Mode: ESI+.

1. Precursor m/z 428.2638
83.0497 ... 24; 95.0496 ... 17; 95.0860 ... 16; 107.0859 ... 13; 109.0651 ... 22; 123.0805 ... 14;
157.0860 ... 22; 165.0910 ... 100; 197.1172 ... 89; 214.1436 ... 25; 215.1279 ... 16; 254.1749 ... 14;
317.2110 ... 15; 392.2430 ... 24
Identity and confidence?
C22H38NO7+; most likely C22H37NO7 as [M+H]+. No structure assigned. Eluted at 8.0 min.
Peaks:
m/z 83.0497 C5H7O+
m/z 95.0496 C6H7O+
m/z 95.0860 C7H11+
m/z 107.0859 C8H11+
m/z 109.0651 C7H9O+
m/z 123.0805 C8H11O+
m/z 157.0860 C8H13O3+
m/z 165.0910 C10H13O2+
m/z 197.1172 C11H17O3+
m/z 214.1436 C11H20NO3+
m/z 215.1279 C11H19O4+
m/z 254.1749 C14H24NO3+
m/z 317.2110 C20H29O3+
m/z 392.2430 C22H34NO5+ (loss of 2 H2O)

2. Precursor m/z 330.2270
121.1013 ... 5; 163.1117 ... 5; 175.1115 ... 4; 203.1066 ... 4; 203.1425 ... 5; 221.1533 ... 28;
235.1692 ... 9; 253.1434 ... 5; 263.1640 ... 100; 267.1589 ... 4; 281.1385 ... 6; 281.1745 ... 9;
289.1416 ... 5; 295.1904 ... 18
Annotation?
C17H32NO5+; most likely C17H28O5 as [M+NH4]+. No structure assigned. Eluted at 8.0 min.
Peaks:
m/z 121.1013 C9H13+
m/z 163.1117 C11H15O+
m/z 175.1115 C12H15O+
m/z 203.1425 C14H19O+
m/z 221.1533 C14H21O2+
m/z 235.1692 C15H23O2+ (loss of C2H9NO3)
m/z 253.1434 C14H21O4+ (loss of C3H11NO)
m/z 263.1640 C16H23O3+ (loss of CH9NO2)
m/z 267.1589 C15H23O4+ (loss of C2H9NO)
m/z 281.1745 C16H25O4+ (loss of CH7NO)
m/z 295.1904 C17H27O4+ (loss of H2O + NH3)

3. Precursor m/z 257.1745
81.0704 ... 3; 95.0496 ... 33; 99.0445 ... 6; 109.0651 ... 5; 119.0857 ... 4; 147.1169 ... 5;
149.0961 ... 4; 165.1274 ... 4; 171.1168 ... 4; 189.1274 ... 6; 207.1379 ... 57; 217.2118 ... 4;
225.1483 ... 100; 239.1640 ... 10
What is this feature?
Composition C14H25O4+; not identified further. Eluted at 8.1 min.
Peaks:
m/z 95.0496 C6H7O+
m/z 99.0445 C5H7O2+
m/z 109.0651 C7H9O+
m/z 147.1169 C11H15+
m/z 171.1168 C13H15+ (loss of CH10O4)
m/z 189.1274 C13H17O+ (loss of CH8O3)
m/z 207.1379 C13H19O2+ (loss of CH6O2)
m/z 225.1483 C13H21O3+ (loss of CH4O)
m/z 239.1640 C14H23O3+ (loss of H2O)

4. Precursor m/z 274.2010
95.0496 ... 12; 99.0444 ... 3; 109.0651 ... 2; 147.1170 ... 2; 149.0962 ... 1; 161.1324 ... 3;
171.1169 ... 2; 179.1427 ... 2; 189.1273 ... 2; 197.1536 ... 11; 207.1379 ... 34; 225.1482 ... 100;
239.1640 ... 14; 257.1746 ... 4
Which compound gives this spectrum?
C14H28NO4+; most likely C14H24O4 as [M+NH4]+. No structure assigned. Eluted at 8.1 min.
Peaks:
m/z 95.0496 C6H7O+
m/z 197.1536 C12H21O2+ (loss of C2H7NO2)
m/z 207.1379 C13H19O2+ (loss of CH9NO2)
m/z 225.1482 C13H21O3+ (loss of CH7NO)
m/z 239.1640 C14H23O3+ (loss of H2O + NH3)

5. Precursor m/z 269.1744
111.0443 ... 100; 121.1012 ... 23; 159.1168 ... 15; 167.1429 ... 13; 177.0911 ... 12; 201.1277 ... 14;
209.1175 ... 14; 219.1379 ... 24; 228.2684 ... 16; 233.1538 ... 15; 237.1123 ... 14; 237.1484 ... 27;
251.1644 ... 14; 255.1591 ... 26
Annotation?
Composition C15H25O4+; not identified further. Eluted at 8.1 min.
Peaks:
m/z 111.0443 C6H7O2+
m/z 121.1012 C9H13+
m/z 159.1168 C12H15+
m/z 167.1429 C11H19O+
m/z 201.1277 C14H17O+ (loss of CH8O3)
m/z 209.1175 C12H17O3+ (loss of C3H8O)
m/z 219.1379 C14H19O2+ (loss of CH6O2)
m/z 233.1538 C15H21O2+ (loss of 2 H2O)
m/z 237.1484 C14H21O3+ (loss of CH4O)
m/z 251.1644 C15H23O3+ (loss of H2O)
m/z 255.1591 C14H23O4+ (loss of CH2)

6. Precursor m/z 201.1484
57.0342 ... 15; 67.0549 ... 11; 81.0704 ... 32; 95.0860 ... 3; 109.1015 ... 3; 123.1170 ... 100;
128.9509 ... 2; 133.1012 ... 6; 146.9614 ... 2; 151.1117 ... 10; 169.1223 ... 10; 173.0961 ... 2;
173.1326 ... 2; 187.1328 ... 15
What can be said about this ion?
C11H21O3+; most likely C11H20O3 as [M+H]+. No structure assigned. Eluted at 8.2 min.
Peaks:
m/z 57.0342 C3H5O+
m/z 67.0549 C5H7+
m/z 81.0704 C6H9+
m/z 123.1170 C9H15+ (loss of C2H6O3)
m/z 133.1012 C10H13+ (loss of CH8O3)
m/z 151.1117 C10H15O+ (loss of CH6O2)
m/z 169.1223 C10H17O2+ (loss of CH4O)
m/z 187.1328 C10H19O3+ (loss of CH2)

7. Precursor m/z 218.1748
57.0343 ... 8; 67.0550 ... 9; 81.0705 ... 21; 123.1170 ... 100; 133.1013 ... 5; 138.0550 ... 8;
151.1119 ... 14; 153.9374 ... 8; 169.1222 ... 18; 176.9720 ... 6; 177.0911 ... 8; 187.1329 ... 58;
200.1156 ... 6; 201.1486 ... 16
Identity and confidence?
C11H24NO3+; most likely C11H20O3 as [M+NH4]+. No structure assigned. Eluted at 8.2 min.
Peaks:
m/z 57.0343 C3H5O+
m/z 67.0550 C5H7+
m/z 81.0705 C6H9+
m/z 123.1170 C9H15+ (loss of C2H9NO3)
m/z 133.1013 C10H13+ (loss of CH11NO3)
m/z 151.1119 C10H15O+ (loss of CH9NO2)
m/z 169.1222 C10H17O2+ (loss of CH7NO)
m/z 187.1329 C10H19O3+ (loss of CH5N)
m/z 201.1486 C11H21O3+ (loss of NH3)

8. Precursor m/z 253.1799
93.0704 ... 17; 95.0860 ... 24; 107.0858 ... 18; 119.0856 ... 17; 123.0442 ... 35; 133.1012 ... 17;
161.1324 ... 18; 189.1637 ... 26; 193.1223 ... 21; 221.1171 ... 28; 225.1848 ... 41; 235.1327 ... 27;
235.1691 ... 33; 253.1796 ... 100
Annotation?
C15H25O3+; most likely C15H24O3 as [M+H]+. No structure assigned. Eluted at 8.2 min.
Peaks:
m/z 93.0704 C7H9+
m/z 95.0860 C7H11+
m/z 107.0858 C8H11+
m/z 119.0856 C9H11+
m/z 123.0442 C7H7O2+
m/z 133.1012 C10H13+
m/z 161.1324 C12H17+ (loss of C3H8O3)
m/z 189.1637 C14H21+ (loss of CH2O2 + H2O)
m/z 193.1223 C12H17O2+ (loss of C3H8O)
m/z 225.1848 C14H25O2+ (loss of CO)
m/z 235.1691 C15H23O2+ (loss of H2O)
m/z 253.1796 C15H25O3+ precursor

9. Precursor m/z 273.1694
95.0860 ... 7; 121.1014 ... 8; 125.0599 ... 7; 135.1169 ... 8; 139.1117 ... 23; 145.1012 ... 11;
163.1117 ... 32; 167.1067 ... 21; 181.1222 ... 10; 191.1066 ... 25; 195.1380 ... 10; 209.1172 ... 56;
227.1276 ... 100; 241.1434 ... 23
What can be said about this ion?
C14H25O5+; most likely C14H24O5 as [M+H]+. No structure assigned. Eluted at 8.2 min.
Peaks:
m/z 95.0860 C7H11+
m/z 121.1014 C9H13+
m/z 125.0599 C7H9O2+
m/z 135.1169 C10H15+
m/z 139.1117 C9H15O+
m/z 145.1012 C11H13+
m/z 163.1117 C11H15O+
m/z 167.1067 C10H15O2+
m/z 181.1222 C11H17O2+ (loss of C3H8O3)
m/z 191.1066 C12H15O2+ (loss of C2H10O3)
m/z 195.1380 C12H19O2+ (loss of C2H6O3)
m/z 209.1172 C12H17O3+ (loss of C2H8O2)
m/z 227.1276 C12H19O4+ (loss of C2H6O)
m/z 241.1434 C13H21O4+ (loss of CH4O)

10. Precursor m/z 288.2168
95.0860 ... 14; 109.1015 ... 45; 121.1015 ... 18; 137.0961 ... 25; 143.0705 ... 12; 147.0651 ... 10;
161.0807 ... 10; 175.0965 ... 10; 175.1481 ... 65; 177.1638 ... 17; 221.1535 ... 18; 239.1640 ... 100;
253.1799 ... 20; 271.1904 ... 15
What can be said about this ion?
Composition C15H30NO4+; not identified further. Eluted at 8.3 min.
Peaks:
m/z 95.0860 C7H11+
m/z 109.1015 C8H13+
m/z 121.1015 C9H13+
m/z 137.0961 C9H13O+
m/z 143.0705 C7H11O3+
m/z 147.0651 C6H11O4+
m/z 161.0807 C7H13O4+
m/z 175.0965 C8H15O4+
m/z 175.1481 C13H19+
m/z 177.1638 C13H21+
m/z 221.1535 C14H21O2+ (loss of CH9NO2)
m/z 239.1640 C14H23O3+ (loss of CH7NO)
m/z 253.1799 C15H25O3+ (loss of H2O + NH3)
m/z 271.1904 C15H27O4+ (loss of NH3)

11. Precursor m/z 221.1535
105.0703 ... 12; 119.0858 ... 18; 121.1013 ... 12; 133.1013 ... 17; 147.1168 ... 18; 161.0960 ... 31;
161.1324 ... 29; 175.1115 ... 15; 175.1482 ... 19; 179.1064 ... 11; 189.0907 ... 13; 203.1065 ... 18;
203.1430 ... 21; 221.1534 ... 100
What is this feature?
Composition C14H21O2+; not identified further. Co-elutes with scan 10, which gives this ion as a fragment: possibly formed in the source. Eluted at 8.4 min.
Peaks:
m/z 105.0703 C8H9+
m/z 119.0858 C9H11+
m/z 121.1013 C9H13+
m/z 133.1013 C10H13+ (loss of C4H8O2)
m/z 147.1168 C11H15+ (loss of C3H6O2)
m/z 161.0960 C11H13O+ (loss of C3H8O)
m/z 161.1324 C12H17+ (loss of C2H4O2)
m/z 175.1115 C12H15O+ (loss of C2H6O)
m/z 175.1482 C13H19+ (loss of CH2O2)
m/z 179.1064 C11H15O2+ (loss of C3H6)
m/z 203.1430 C14H19O+ (loss of H2O)
m/z 221.1534 C14H21O2+ precursor

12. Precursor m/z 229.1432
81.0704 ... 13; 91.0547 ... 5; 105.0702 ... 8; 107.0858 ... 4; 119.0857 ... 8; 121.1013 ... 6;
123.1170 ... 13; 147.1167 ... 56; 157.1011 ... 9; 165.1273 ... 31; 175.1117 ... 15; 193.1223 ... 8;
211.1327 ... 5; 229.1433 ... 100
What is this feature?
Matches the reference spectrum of FA 12:2;O2: C12H20O4, ion [M+H]+. Eluted at 8.4 min.
Peaks:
m/z 81.0704 C6H9+
m/z 91.0547 C7H7+
m/z 105.0702 C8H9+
m/z 107.0858 C8H11+
m/z 119.0857 C9H11+
m/z 121.1013 C9H13+
m/z 123.1170 C9H15+
m/z 147.1167 C11H15+ (loss of CH6O4)
m/z 157.1011 C12H13+ (loss of H8O4)
m/z 165.1273 C11H17O+ (loss of CH2O2 + H2O)
m/z 175.1117 C12H15O+ (loss of 3 H2O)
m/z 193.1223 C12H17O2+ (loss of 2 H2O)
m/z 229.1433 C12H21O4+ precursor

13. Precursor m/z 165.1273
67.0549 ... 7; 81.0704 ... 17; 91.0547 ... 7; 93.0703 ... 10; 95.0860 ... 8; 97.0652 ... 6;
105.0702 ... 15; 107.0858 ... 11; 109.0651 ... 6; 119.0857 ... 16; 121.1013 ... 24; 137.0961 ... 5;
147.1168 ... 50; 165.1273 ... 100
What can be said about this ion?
Composition C11H17O+; not identified further. Possibly formed in the source. Eluted at 8.4 min.
Peaks:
m/z 67.0549 C5H7+ (loss of C6H10O)
m/z 81.0704 C6H9+ (loss of C5H8O)
m/z 91.0547 C7H7+ (loss of C4H10O)
m/z 93.0703 C7H9+ (loss of C4H8O)
m/z 95.0860 C7H11+ (loss of C4H6O)
m/z 97.0652 C6H9O+ (loss of C5H8)
m/z 105.0702 C8H9+ (loss of C3H8O)
m/z 107.0858 C8H11+ (loss of C3H6O)
m/z 109.0651 C7H9O+ (loss of C4H8)
m/z 119.0857 C9H11+ (loss of C2H6O)
m/z 121.1013 C9H13+ (loss of C2H4O)
m/z 137.0961 C9H13O+ (loss of C2H4)
m/z 147.1168 C11H15+ (loss of H2O)
m/z 165.1273 C11H17O+ precursor

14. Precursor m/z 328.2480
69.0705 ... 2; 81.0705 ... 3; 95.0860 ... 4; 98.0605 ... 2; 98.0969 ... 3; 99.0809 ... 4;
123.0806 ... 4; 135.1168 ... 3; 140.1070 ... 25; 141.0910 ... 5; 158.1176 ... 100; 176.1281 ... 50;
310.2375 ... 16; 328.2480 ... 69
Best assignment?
C18H33NO4, [M+H]+: CC(C)CC1NC(=O)CCCCCCCC(C)OC(=O)CC1O or an isomer (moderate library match). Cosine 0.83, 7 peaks. Eluted at 8.4 min.
Peaks:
m/z 123.0806 C8H11O+
m/z 135.1168 C10H15+
m/z 140.1070 C8H14NO+
m/z 158.1176 C8H16NO2+
m/z 176.1281 C8H18NO3+
m/z 310.2375 C18H32NO3+ (loss of H2O)
m/z 328.2480 C18H34NO4+ precursor

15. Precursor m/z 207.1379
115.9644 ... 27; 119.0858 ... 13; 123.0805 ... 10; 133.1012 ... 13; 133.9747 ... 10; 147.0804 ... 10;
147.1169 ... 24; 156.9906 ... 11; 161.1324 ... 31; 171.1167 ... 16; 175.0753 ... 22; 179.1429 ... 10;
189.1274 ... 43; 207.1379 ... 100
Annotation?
Composition C13H19O2+; not identified further. Eluted at 8.4 min.
Peaks:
m/z 119.0858 C9H11+ (loss of C4H8O2)
m/z 123.0805 C8H11O+ (loss of C5H8O)
m/z 133.1012 C10H13+ (loss of C3H6O2)
m/z 147.0804 C10H11O+ (loss of C3H8O)
m/z 147.1169 C11H15+ (loss of C2H4O2)
m/z 161.1324 C12H17+ (loss of CH2O2)
m/z 171.1167 C13H15+ (loss of 2 H2O)
m/z 179.1429 C12H19O+ (loss of CO)
m/z 189.1274 C13H17O+ (loss of H2O)
m/z 207.1379 C13H19O2+ precursor

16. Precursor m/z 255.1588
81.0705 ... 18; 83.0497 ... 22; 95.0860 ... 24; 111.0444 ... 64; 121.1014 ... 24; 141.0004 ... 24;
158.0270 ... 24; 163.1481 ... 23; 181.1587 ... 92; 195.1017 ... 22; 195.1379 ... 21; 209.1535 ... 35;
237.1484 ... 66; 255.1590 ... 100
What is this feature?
Composition C14H23O4+; not identified further. Eluted at 8.4 min.
Peaks:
m/z 81.0705 C6H9+
m/z 83.0497 C5H7O+
m/z 95.0860 C7H11+
m/z 111.0444 C6H7O2+
m/z 121.1014 C9H13+
m/z 163.1481 C12H19+ (loss of C2H4O4)
m/z 181.1587 C12H21O+ (loss of C2H2O3)
m/z 195.1017 C11H15O3+ (loss of C3H8O)
m/z 195.1379 C12H19O2+ (loss of C2H4O2)
m/z 209.1535 C13H21O2+ (loss of CH2O2)
m/z 237.1484 C14H21O3+ (loss of H2O)
m/z 255.1590 C14H23O4+ precursor

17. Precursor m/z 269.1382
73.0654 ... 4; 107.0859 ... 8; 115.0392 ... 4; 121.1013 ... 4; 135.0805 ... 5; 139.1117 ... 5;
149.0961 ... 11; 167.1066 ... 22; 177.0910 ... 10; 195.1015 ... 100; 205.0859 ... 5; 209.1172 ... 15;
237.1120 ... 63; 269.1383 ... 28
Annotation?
C14H21O5+; most likely C14H20O5 as [M+H]+. No structure assigned. Eluted at 8.5 min.
Peaks:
m/z 107.0859 C8H11+
m/z 115.0392 C5H7O3+
m/z 121.1013 C9H13+
m/z 135.0805 C9H11O+
m/z 139.1117 C9H15O+
m/z 149.0961 C10H13O+
m/z 167.1066 C10H15O2+
m/z 177.0910 C11H13O2+ (loss of C3H8O3)
m/z 195.1015 C11H15O3+ (loss of C3H6O2)
m/z 205.0859 C12H13O3+ (loss of C2H8O2)
m/z 209.1172 C12H17O3+ (loss of C2H4O2)
m/z 237.1120 C13H17O4+ (loss of CH4O)
m/z 269.1383 C14H21O5+ precursor

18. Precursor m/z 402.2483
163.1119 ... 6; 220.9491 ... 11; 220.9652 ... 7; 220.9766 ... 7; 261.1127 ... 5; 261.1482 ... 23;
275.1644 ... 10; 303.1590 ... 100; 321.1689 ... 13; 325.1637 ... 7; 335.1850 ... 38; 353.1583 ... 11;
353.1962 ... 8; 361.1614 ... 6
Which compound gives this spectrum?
C20H36NO7+; most likely C20H32O7 as [M+NH4]+. No structure assigned. Eluted at 8.5 min.
Peaks:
m/z 163.1119 C11H15O+
m/z 275.1644 C17H23O3+
m/z 303.1590 C18H23O4+ (loss of C2H13NO3)
m/z 335.1850 C19H27O5+ (loss of CH9NO2)
m/z 353.1962 C19H29O6+ (loss of CH7NO)

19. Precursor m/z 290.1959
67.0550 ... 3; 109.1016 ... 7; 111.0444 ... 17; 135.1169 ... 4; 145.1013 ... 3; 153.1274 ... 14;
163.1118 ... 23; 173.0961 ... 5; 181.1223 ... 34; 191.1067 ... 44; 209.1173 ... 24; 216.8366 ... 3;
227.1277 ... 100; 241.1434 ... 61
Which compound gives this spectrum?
C14H28NO5+; most likely C14H24O5 as [M+NH4]+. No structure assigned. Eluted at 8.5 min.
Peaks:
m/z 109.1016 C8H13+
m/z 111.0444 C6H7O2+
m/z 135.1169 C10H15+
m/z 153.1274 C10H17O+
m/z 163.1118 C11H15O+
m/z 173.0961 C12H13O+
m/z 181.1223 C11H17O2+
m/z 191.1067 C12H15O2+ (loss of C2H13NO3)
m/z 209.1173 C12H17O3+ (loss of C2H11NO2)
m/z 227.1277 C12H19O4+ (loss of C2H9NO)
m/z 241.1434 C13H21O4+ (loss of CH7NO)

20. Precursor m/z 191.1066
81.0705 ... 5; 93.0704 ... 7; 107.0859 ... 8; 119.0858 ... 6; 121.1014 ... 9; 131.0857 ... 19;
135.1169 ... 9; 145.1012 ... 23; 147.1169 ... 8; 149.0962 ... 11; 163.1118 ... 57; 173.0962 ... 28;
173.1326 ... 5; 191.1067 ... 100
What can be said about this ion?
Composition C12H15O2+; not identified further. Eluted at 8.5 min.
Peaks:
m/z 81.0705 C6H9+
m/z 93.0704 C7H9+ (loss of C5H6O2)
m/z 107.0859 C8H11+ (loss of C4H4O2)
m/z 119.0858 C9H11+ (loss of C3H4O2)
m/z 121.1014 C9H13+ (loss of C3H2O2)
m/z 131.0857 C10H11+ (loss of C2H4O2)
m/z 135.1169 C10H15+ (loss of C2O2)
m/z 145.1012 C11H13+ (loss of CH2O2)
m/z 147.1169 C11H15+ (loss of CO2)
m/z 149.0962 C10H13O+ (loss of C2H2O)
m/z 163.1118 C11H15O+ (loss of CO)
m/z 173.0962 C12H13O+ (loss of H2O)
m/z 191.1067 C12H15O2+ precursor

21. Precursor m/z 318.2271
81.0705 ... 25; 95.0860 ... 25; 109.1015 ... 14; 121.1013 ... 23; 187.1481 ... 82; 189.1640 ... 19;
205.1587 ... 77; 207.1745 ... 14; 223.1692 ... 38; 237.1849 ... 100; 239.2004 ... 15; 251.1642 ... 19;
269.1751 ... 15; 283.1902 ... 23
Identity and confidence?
Composition C16H32NO5+; not identified further. Eluted at 8.5 min.
Peaks:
m/z 81.0705 C6H9+
m/z 95.0860 C7H11+
m/z 109.1015 C8H13+
m/z 121.1013 C9H13+
m/z 187.1481 C14H19+
m/z 189.1640 C14H21+
m/z 205.1587 C14H21O+
m/z 207.1745 C14H23O+
m/z 223.1692 C14H23O2+ (loss of C2H9NO3)
m/z 237.1849 C15H25O2+ (loss of CH7NO3)
m/z 239.2004 C15H27O2+ (loss of CH5NO3)
m/z 251.1642 C15H23O3+ (loss of CH9NO2)
m/z 269.1751 C15H25O4+ (loss of CH7NO)
m/z 283.1902 C16H27O4+ (loss of H2O + NH3)

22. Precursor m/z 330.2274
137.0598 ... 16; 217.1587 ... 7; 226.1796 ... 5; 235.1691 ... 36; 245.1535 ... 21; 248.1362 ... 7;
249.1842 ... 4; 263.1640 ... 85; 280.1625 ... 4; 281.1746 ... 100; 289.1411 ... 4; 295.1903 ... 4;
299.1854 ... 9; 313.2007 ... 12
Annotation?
Composition C17H32NO5+; not identified further. Eluted at 8.5 min.
Peaks:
m/z 137.0598 C8H9O2+
m/z 217.1587 C15H21O+
m/z 235.1691 C15H23O2+ (loss of C2H9NO3)
m/z 245.1535 C16H21O2+ (loss of CH11NO3)
m/z 263.1640 C16H23O3+ (loss of CH9NO2)
m/z 281.1746 C16H25O4+ (loss of CH7NO)
m/z 299.1854 C16H27O5+ (loss of CH5N)
m/z 313.2007 C17H29O5+ (loss of NH3)

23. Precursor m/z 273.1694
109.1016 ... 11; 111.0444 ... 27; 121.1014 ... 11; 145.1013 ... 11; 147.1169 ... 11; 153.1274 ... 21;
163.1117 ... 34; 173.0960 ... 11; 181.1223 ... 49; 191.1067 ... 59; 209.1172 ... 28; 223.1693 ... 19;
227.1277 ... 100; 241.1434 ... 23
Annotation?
C14H25O5+; most likely C14H24O5 as [M+H]+. No structure assigned. Eluted at 8.6 min.
Peaks:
m/z 109.1016 C8H13+
m/z 111.0444 C6H7O2+
m/z 121.1014 C9H13+
m/z 145.1013 C11H13+
m/z 147.1169 C11H15+
m/z 153.1274 C10H17O+
m/z 163.1117 C11H15O+
m/z 173.0960 C12H13O+
m/z 181.1223 C11H17O2+ (loss of C3H8O3)
m/z 191.1067 C12H15O2+ (loss of C2H10O3)
m/z 209.1172 C12H17O3+ (loss of C2H8O2)
m/z 227.1277 C12H19O4+ (loss of C2H6O)
m/z 241.1434 C13H21O4+ (loss of CH4O)

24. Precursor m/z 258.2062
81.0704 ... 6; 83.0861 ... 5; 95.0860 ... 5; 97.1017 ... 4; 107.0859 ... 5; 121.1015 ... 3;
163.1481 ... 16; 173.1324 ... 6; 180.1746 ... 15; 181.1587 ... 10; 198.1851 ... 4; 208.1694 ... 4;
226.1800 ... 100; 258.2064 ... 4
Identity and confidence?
C14H28NO3+; most likely C14H27NO3 as [M+H]+. No structure assigned. Eluted at 8.6 min.
Ranked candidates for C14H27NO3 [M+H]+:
COC(=O)CCCCCCCCCCCC(N)=O (in silico), p=0.09
14-amino-14-oxotetradecanoic acid, NC(=O)CCCCCCCCCCCCC(=O)O (in silico), p=0.03
none of these, p=0.88
Peaks:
m/z 81.0704 C6H9+
m/z 83.0861 C6H11+
m/z 95.0860 C7H11+
m/z 107.0859 C8H11+
m/z 163.1481 C12H19+ (loss of C2H9NO3)
m/z 173.1324 C13H17+ (loss of CH11NO3)
m/z 180.1746 C12H22N+ (loss of C2H6O3)
m/z 181.1587 C12H21O+ (loss of C2H7NO2)
m/z 198.1851 C12H24NO+ (loss of C2H4O2)
m/z 226.1800 C13H24NO2+ (loss of CH4O)
m/z 258.2064 C14H28NO3+ precursor

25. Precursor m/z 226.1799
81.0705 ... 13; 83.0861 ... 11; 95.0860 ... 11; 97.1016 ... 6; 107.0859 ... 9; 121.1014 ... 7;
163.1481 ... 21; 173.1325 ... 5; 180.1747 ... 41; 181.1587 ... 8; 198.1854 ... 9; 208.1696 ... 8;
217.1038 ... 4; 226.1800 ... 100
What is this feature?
Composition C13H24NO2+; not identified further. Eluted at 8.6 min.
Peaks:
m/z 81.0705 C6H9+
m/z 83.0861 C6H11+
m/z 95.0860 C7H11+
m/z 97.1016 C7H13+
m/z 107.0859 C8H11+
m/z 121.1014 C9H13+
m/z 163.1481 C12H19+ (loss of CH5NO2)
m/z 173.1325 C13H17+ (loss of 2 H2O + NH3)
m/z 180.1747 C12H22N+ (loss of CH2O2)
m/z 181.1587 C12H21O+ (loss of CH3NO)
m/z 198.1854 C12H24NO+ (loss of CO)
m/z 208.1696 C13H22NO+ (loss of H2O)
m/z 226.1800 C13H24NO2+ precursor

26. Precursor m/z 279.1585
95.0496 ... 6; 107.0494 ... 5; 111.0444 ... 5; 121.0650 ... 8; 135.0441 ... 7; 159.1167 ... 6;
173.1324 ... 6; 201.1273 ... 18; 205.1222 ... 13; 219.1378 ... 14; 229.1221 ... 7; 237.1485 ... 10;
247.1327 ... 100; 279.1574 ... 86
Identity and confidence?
Unassigned. Eluted at 8.6 min.

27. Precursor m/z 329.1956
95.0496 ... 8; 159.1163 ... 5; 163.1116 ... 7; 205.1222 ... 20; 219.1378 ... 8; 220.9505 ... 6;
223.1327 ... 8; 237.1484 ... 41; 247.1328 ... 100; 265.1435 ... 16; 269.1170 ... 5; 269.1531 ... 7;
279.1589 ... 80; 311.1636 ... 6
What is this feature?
C17H29O6+; most likely C17H28O6 as [M+H]+. No structure assigned. Eluted at 8.6 min.
Peaks:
m/z 95.0496 C6H7O+
m/z 159.1163 C12H15+
m/z 163.1116 C11H15O+
m/z 219.1378 C14H19O2+
m/z 223.1327 C13H19O3+
m/z 237.1484 C14H21O3+ (loss of C3H8O3)
m/z 247.1328 C15H19O3+ (loss of C2H10O3)
m/z 265.1435 C15H21O4+ (loss of C2H8O2)
m/z 279.1589 C16H23O4+ (loss of CH6O2)

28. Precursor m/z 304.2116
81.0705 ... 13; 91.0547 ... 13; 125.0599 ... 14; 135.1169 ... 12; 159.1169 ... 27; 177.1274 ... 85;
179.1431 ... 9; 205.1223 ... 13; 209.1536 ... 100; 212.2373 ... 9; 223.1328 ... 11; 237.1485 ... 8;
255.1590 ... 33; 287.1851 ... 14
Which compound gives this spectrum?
Composition C15H30NO5+; not identified further. Eluted at 8.6 min.
Peaks:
m/z 81.0705 C6H9+
m/z 91.0547 C7H7+
m/z 125.0599 C7H9O2+
m/z 135.1169 C10H15+
m/z 159.1169 C12H15+
m/z 177.1274 C12H17O+
m/z 179.1431 C12H19O+
m/z 205.1223 C13H17O2+ (loss of C2H13NO3)
m/z 209.1536 C13H21O2+ (loss of C2H9NO3)
m/z 223.1328 C13H19O3+ (loss of C2H11NO2)
m/z 237.1485 C14H21O3+ (loss of CH9NO2)
m/z 255.1590 C14H23O4+ (loss of CH7NO)
m/z 287.1851 C15H27O5+ (loss of NH3)

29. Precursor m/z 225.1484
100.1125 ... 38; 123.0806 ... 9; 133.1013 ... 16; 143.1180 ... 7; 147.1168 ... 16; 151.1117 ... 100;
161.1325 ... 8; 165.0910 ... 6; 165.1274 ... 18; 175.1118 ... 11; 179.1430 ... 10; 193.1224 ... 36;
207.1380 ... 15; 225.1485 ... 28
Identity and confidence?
C13H21O3+; most likely C13H20O3 as [M+H]+. No structure assigned. Eluted at 8.6 min.
Peaks:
m/z 123.0806 C8H11O+
m/z 133.1013 C10H13+ (loss of C3H8O3)
m/z 147.1168 C11H15+ (loss of C2H6O3)
m/z 151.1117 C10H15O+ (loss of C3H6O2)
m/z 161.1325 C12H17+ (loss of CH2O2 + H2O)
m/z 165.0910 C10H13O2+ (loss of C3H8O)
m/z 165.1274 C11H17O+ (loss of C2H4O2)
m/z 175.1118 C12H15O+ (loss of CH6O2)
m/z 179.1430 C12H19O+ (loss of CH2O2)
m/z 193.1224 C12H17O2+ (loss of CH4O)
m/z 207.1380 C13H19O2+ (loss of H2O)
m/z 225.1485 C13H21O3+ precursor

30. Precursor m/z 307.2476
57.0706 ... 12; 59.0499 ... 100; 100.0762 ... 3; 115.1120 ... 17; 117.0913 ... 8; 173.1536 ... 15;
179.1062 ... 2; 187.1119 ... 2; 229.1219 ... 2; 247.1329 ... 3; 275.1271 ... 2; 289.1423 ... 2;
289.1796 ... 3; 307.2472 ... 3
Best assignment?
C16H35O5+; most likely C16H34O5 as [M+H]+. No structure assigned. Eluted at 8.6 min.
Ranked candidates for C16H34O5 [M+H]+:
3-[3-[3-(3-butoxypropoxy)propoxy]propoxy]propan-1-ol, CCCCOCCCOCCCOCCCOCCCO, p=0.18
CCCCOCC(C)OCC(C)OCC(C)OCC(C)O, p=0.13
none of these, p=0.69
Peaks:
m/z 57.0706 C4H9+
m/z 59.0499 C3H7O+
m/z 115.1120 C7H15O+
m/z 117.0913 C6H13O2+
m/z 173.1536 C10H21O2+
m/z 307.2472 C16H35O5+ precursor

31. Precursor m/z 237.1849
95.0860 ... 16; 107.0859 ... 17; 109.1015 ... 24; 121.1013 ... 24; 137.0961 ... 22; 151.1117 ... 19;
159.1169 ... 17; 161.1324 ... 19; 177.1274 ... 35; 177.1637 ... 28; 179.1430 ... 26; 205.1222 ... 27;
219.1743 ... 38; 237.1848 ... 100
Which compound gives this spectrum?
Composition C15H25O2+; not identified further. Eluted at 8.6 min.
Peaks:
m/z 95.0860 C7H11+
m/z 107.0859 C8H11+
m/z 109.1015 C8H13+
m/z 121.1013 C9H13+
m/z 137.0961 C9H13O+
m/z 151.1117 C10H15O+ (loss of C5H10O)
m/z 159.1169 C12H15+ (loss of C3H10O2)
m/z 161.1324 C12H17+ (loss of C3H8O2)
m/z 177.1274 C12H17O+ (loss of C3H8O)
m/z 177.1637 C13H21+ (loss of C2H4O2)
m/z 179.1430 C12H19O+ (loss of C3H6O)
m/z 219.1743 C15H23O+ (loss of H2O)
m/z 237.1848 C15H25O2+ precursor

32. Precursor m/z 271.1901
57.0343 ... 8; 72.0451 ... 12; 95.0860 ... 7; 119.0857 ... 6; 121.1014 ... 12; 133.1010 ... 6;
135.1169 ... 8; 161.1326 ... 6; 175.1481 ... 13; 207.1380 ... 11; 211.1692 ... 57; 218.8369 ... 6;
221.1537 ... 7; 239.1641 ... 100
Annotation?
C15H27O4+; most likely C15H26O4 as [M+H]+. No structure assigned. Eluted at 8.7 min.
Peaks:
m/z 57.0343 C3H5O+
m/z 95.0860 C7H11+
m/z 119.0857 C9H11+
m/z 121.1014 C9H13+
m/z 133.1010 C10H13+
m/z 135.1169 C10H15+
m/z 161.1326 C12H17+
m/z 175.1481 C13H19+ (loss of C2H8O4)
m/z 207.1380 C13H19O2+ (loss of C2H8O2)
m/z 211.1692 C13H23O2+ (loss of C2H4O2)
m/z 221.1537 C14H21O2+ (loss of CH6O2)
m/z 239.1641 C14H23O3+ (loss of CH4O)

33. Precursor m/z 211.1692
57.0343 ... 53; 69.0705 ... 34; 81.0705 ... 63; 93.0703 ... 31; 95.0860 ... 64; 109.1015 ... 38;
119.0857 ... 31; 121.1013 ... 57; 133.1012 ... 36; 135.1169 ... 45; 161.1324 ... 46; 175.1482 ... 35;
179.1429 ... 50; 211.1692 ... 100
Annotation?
Composition C13H23O2+; not identified further. Possibly an in-source product of scan 32. Eluted at 8.7 min.
Peaks:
m/z 57.0343 C3H5O+
m/z 69.0705 C5H9+
m/z 81.0705 C6H9+
m/z 93.0703 C7H9+
m/z 95.0860 C7H11+
m/z 109.1015 C8H13+
m/z 121.1013 C9H13+ (loss of C4H10O2)
m/z 133.1012 C10H13+ (loss of C3H10O2)
m/z 135.1169 C10H15+ (loss of C3H8O2)
m/z 161.1324 C12H17+ (loss of CH6O2)
m/z 175.1482 C13H19+ (loss of 2 H2O)
m/z 179.1429 C12H19O+ (loss of CH4O)
m/z 211.1692 C13H23O2+ precursor

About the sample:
Source given for the study: environmental samples
Preparation in this study: PPL solid-phase extraction of DOM; reversed-phase LC-MS/MS, mostly positive mode, on Orbitrap instruments (Q Exactive, Q Exactive HF, LTQ Orbitrap Elite, ID-X).
Method: laboratory 8
Extract: PPL solid-phase extraction
Material: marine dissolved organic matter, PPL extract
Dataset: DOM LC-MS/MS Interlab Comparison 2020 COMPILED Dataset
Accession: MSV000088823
